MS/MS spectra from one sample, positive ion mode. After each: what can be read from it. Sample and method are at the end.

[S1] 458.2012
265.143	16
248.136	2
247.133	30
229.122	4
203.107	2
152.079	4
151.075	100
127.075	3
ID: Ion C21H32NO10+, likely [M+NH4]+ of C21H28O10; structure open. Likely class: Organooxygen compounds. (p = 1.00). Elutes at 3.6 min.
Possible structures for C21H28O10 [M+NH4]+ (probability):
  gamma-CEHC glucuronide, Cc1c(OC2OC(C(=O)O)C(O)C(O)C2O)cc2c(c1C)OC(C)(CCC(=O)O)CC2, p=0.45
  something else, p=0.55

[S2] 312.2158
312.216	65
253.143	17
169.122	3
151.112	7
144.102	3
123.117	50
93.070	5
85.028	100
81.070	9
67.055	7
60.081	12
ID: Fragment formulas: 253.143 C14H21O4+, 123.117 C9H15+, 85.028 C4H5O2+, 60.081 C3H10N+. Lipid: CAR 10:2 (C17H29NO4, [M+H]+). Elutes at 3.6 min.

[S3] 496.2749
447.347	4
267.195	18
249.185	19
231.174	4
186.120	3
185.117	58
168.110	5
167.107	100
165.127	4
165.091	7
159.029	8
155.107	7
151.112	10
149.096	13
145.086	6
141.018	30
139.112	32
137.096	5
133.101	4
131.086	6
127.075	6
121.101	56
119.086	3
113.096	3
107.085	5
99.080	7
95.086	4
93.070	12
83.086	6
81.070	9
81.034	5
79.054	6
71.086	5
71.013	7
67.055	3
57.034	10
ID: Fragments: 249.185 C16H25O2+, 185.117 C10H17O3+, 167.107 C10H15O2+, 141.018 C6H5O4+, 139.112 C9H15O+, 121.101 C9H13+. Ion C22H42NO11+, likely [M+NH4]+ of C22H38O11; structure open. (p = 0.98). Elutes at 3.6 min.

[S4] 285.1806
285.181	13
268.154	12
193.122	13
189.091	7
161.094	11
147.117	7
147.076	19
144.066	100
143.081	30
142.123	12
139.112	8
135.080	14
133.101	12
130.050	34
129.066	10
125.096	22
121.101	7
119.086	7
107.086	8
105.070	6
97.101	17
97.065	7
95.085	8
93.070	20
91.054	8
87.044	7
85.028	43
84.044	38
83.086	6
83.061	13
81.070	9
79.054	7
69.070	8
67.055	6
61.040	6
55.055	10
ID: Fragment formulas: 144.066 C6H10NO3+, 130.050 C5H8NO3+, 85.028 C4H5O2+, 84.044 C4H6NO+. Ion C14H25N2O4+, likely [M+H]+ of C14H24N2O4; structure open. (p = 0.73). Elutes at 3.7 min.

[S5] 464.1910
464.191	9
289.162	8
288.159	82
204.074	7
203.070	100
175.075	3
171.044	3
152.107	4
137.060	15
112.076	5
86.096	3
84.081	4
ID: Peaks explained: 288.159 C17H22NO3+, 203.070 C12H11O3+, 152.107 C9H14NO+, 137.060 C8H9O2+, 112.076 C6H10NO+. Ion C23H30NO9+, likely [M+H]+ of C23H29NO9; structure open. Likely class: Organooxygen compounds. (p = 0.99). Elutes at 3.7 min.
Possible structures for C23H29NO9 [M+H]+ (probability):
  COc1cc(C=CC=CC(=O)N2CCCCC2)ccc1OC1OC(C(=O)O)C(O)C(O)C1O (in silico), p=0.21
  COc1ccc(C=CC=CC(=O)N2CCCCC2)cc1OC1OC(C(=O)O)C(O)C(O)C1O (in silico), p=0.03
  something else, p=0.76

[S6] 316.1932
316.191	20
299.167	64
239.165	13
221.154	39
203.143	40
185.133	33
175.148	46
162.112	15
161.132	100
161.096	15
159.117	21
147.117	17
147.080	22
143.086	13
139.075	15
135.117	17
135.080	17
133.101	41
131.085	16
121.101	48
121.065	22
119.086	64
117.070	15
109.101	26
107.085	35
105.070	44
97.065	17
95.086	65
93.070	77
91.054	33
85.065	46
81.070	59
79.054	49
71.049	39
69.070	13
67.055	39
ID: Fragments: 299.167 C16H27O3S+, 161.132 C12H17+, 119.086 C9H11+, 95.086 C7H11+, 93.070 C7H9+, 81.070 C6H9+. Ion formula probably C16H30NO3S+. (p = 0.78). Elutes at 3.7 min.

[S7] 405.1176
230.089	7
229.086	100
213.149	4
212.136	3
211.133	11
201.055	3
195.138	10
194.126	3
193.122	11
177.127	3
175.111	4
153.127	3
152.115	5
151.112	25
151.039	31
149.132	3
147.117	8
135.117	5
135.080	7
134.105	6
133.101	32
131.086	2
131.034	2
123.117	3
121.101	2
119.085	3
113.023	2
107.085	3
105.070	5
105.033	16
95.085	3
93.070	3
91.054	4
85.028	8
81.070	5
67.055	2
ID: Fragment formulas: 229.086 C14H13O3+, 133.101 C10H13+. Ion C20H21O9+, likely [M+H]+ of C20H20O9; structure open. (p = 0.98). Elutes at 3.7 min.
Possible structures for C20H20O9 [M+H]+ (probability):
  COc1ccc(C(=O)c2ccccc2)c(OC2OC(C(=O)O)C(O)C(O)C2O)c1 (in silico), p=0.18
  something else, p=0.82

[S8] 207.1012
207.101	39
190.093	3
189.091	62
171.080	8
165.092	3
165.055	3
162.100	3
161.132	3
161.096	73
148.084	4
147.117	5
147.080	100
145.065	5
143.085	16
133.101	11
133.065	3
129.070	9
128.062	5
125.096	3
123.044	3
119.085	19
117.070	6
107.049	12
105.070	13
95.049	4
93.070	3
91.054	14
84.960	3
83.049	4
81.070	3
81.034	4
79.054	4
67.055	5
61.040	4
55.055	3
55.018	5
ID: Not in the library, but it fragments like 7,8-dihydroxy-3,5,7-trimethyl-8H-isochromen-6-one (CC1=CC2=C(C)C(=O)C(C)(O)C(O)C2=CO1) offset by -15.9949 = -O. Likely C12H14O3, observed as [M+H]+. The formula is firmer than the structure. Elutes at 3.7 min.

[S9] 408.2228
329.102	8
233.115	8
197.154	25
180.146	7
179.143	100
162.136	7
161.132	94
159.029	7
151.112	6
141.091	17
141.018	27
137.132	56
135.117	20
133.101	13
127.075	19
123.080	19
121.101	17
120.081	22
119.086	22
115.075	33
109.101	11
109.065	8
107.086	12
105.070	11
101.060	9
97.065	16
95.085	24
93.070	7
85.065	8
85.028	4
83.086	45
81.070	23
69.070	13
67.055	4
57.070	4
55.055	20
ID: Fragments: 179.143 C12H19O+, 161.132 C12H17+. Composition C18H34NO9+; not identified further. (p = 0.97). Elutes at 3.7 min.

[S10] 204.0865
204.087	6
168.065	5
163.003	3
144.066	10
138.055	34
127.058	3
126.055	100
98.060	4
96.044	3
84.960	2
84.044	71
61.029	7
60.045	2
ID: Fragments: 168.065 C8H10NO3+, 144.066 C6H10NO3+, 138.055 C7H8NO2+, 126.055 C6H8NO2+, 84.044 C4H6NO+, 61.029 C2H5O2+. Composition C8H14NO5+; not identified further. Likely class: Organooxygen compounds. (p = 1.00). Elutes at 3.7 min.

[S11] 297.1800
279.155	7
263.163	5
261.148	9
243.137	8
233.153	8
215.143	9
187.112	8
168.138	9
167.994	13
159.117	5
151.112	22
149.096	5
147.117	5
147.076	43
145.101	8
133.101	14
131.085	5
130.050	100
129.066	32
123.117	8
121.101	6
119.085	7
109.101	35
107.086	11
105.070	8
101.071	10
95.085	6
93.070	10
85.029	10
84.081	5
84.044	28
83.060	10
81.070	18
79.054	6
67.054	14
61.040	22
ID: Peaks explained: 147.076 C5H11N2O3+, 130.050 C5H8NO3+, 109.101 C8H13+. Ion C15H25N2O4+, likely [M+H]+ of C15H24N2O4; structure open. Likely class: Carboxylic acids and derivatives. (p = 0.84). Elutes at 3.7 min.

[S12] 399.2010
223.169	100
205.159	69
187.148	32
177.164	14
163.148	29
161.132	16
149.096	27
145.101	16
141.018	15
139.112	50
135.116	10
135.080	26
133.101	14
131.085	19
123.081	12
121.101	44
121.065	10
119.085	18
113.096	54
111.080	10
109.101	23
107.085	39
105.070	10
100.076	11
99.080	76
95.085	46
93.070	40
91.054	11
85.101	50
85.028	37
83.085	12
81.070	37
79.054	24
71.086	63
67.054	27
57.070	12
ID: Assigned ions: 223.169 C14H23O2+, 205.159 C14H21O+, 99.080 C6H11O+. Composition C20H31O8+; not identified further. (p = 0.93). Elutes at 3.7 min.

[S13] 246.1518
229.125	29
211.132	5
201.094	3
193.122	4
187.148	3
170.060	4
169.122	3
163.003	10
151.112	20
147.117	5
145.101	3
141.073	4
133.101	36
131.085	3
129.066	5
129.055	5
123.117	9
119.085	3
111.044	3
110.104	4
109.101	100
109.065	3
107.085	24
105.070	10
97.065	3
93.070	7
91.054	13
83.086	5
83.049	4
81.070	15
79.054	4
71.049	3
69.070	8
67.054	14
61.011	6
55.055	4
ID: Peaks explained: 229.125 C12H21O2S+, 133.101 C10H13+, 109.101 C8H13+. Composition C12H24NO2S+; not identified further. (p = 0.97). Elutes at 3.7 min.

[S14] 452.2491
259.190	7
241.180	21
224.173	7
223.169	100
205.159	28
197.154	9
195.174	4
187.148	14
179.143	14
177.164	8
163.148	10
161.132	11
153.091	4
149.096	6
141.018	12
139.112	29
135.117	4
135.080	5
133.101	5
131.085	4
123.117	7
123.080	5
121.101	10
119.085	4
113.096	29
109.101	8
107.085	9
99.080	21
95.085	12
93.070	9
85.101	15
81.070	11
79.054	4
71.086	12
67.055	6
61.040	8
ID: Ion C20H38NO10+, likely [M+NH4]+ of C20H34O10; structure open. (p = 0.94). Elutes at 3.8 min.

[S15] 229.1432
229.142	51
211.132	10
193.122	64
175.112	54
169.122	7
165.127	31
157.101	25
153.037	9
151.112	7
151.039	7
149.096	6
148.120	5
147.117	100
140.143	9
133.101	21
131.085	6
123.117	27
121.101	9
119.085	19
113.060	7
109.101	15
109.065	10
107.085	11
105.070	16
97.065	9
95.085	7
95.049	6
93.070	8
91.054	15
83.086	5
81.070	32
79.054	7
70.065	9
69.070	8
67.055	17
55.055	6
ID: Neutral losses: H4O2 (two waters) to 193.122. [M+H]+ of C12H20O4. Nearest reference: FA 12:2;O2; the fit is partial. Only the carbons, unsaturation and extra oxygens of the chain are known. Elutes at 3.8 min.

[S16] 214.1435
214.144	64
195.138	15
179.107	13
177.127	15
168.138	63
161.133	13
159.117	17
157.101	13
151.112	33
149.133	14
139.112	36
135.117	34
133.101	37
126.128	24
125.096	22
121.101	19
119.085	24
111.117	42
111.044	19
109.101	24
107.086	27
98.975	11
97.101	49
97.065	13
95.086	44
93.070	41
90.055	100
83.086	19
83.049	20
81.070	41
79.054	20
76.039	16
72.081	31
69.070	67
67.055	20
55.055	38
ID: Fragment formulas: 90.055 C3H8NO2+, 69.070 C5H9+. Composition C11H20NO3+; not identified further. Likely class: Carboxylic acids and derivatives. (p = 1.00). Elutes at 3.8 min.

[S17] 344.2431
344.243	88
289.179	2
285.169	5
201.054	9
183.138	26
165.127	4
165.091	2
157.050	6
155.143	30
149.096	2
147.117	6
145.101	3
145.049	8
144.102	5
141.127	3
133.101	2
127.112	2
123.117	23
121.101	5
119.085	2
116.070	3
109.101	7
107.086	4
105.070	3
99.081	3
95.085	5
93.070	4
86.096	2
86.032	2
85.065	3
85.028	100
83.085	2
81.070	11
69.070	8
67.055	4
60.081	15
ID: Assigned ions: 183.138 C11H19O2+, 155.143 C10H19O+, 123.117 C9H15+, 85.028 C4H5O2+. Fragments are those of a acylcarnitine. Mass fits CAR 11:1;O, C18H33NO5, as [M+H]+. Elutes at 3.8 min.

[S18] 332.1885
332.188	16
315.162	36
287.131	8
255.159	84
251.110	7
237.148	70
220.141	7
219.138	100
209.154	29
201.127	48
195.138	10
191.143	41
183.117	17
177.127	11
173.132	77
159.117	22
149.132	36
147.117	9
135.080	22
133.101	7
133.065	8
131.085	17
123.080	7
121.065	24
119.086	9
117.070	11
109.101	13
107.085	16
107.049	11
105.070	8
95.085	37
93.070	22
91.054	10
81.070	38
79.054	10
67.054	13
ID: Peaks explained: 255.159 C14H23O4+, 237.148 C14H21O3+, 219.138 C14H19O2+, 201.127 C14H17O+, 191.143 C13H19O+, 173.132 C13H17+. Composition C16H30NO4S+; not identified further. (p = 0.90). Elutes at 3.8 min.

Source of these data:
Species: Homo sapiens
MS platform: Q Exactive
Preparation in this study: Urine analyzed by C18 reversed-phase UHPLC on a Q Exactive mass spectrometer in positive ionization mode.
Material: urine
Clinical group: type 1 diabetes
Method: C18 RP-UHPLC positive mode, Q Exactive
Project: SEED Grants - - Urine
